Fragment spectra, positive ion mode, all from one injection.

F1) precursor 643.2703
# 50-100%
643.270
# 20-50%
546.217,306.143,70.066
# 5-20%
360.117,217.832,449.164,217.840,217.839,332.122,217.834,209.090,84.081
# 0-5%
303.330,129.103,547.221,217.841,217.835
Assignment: Likely formula C28H40N6O10 ([M+Na]+, ion C28H40N6NaO10+). This ion alone may not settle the call. (p = 0.92). tR 6.2 min.

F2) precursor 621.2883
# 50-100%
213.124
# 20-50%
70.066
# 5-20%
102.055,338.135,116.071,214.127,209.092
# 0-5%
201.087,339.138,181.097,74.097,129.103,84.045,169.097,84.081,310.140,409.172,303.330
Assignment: Peaks explained: 213.124 C10H17N2O3+, 116.071 C5H10NO2+, 102.055 C4H8NO2+, 70.066 C4H8N+. Likely formula C28H40N6O10 ([M+H]+, ion C28H41N6O10+). (p = 0.99). tR 6.3 min.
Ranked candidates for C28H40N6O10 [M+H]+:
- CC(NC(=O)C(CCC(=O)O)NC(=O)C1CCCN1C(=O)C1CCC(=O)N1)C(=O)N1CCCC1C(=O)N1CCCC1C(=O)O (in silico): 0.16
- not listed: 0.84

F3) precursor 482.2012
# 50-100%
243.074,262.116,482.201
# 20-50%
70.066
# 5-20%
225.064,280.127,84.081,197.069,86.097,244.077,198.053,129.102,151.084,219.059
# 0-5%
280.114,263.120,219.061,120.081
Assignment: Main product ions: 197.069 C10H10N2NaO+, 86.097 C5H12N+, 84.081 C5H10N+, 70.066 C4H8N+. Likely formula C22H29N5O6 ([M+Na]+, ion C22H29N5NaO6+). (p = 0.94). tR 6.4 min.
Ranked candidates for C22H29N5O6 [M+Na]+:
- NCCCCC(NC(=O)C1CCC(=O)N1)C(=O)NC(Cc1c[nH]c2ccc(O)cc12)C(=O)O (in silico): 0.22
- not listed: 0.78

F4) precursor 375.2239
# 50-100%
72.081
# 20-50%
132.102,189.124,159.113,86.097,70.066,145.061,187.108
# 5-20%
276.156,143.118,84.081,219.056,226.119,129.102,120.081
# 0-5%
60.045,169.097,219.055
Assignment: Main product ions: 189.124 C8H17N2O3+, 132.102 C6H14NO2+, 72.081 C4H10N+. Likely formula C16H30N4O6 ([M+H]+, ion C16H31N4O6+). (p = 0.95). tR 6.6 min.

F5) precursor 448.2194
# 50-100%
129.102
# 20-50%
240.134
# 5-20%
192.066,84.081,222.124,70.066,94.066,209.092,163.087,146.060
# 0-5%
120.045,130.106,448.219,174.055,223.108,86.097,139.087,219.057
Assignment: Peaks explained: 240.134 C11H18N3O3+, 192.066 C10H10NO3+, 129.102 C6H13N2O+. Likely formula C21H29N5O6 ([M+H]+, ion C21H30N5O6+). (p = 0.95). tR 6.7 min.
Ranked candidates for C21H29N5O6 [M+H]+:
- NCCCCC(NC(=O)C1CCC(=O)N1)C(=O)NC(CC(=O)c1ccccc1N)C(=O)O (in silico): 0.16
- not listed: 0.84

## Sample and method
Species: Vipera
MS platform: Q Exactive HF
Preparation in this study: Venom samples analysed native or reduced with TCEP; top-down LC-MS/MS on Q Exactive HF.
Material: venom
Treatment: native (not reduced)
Project: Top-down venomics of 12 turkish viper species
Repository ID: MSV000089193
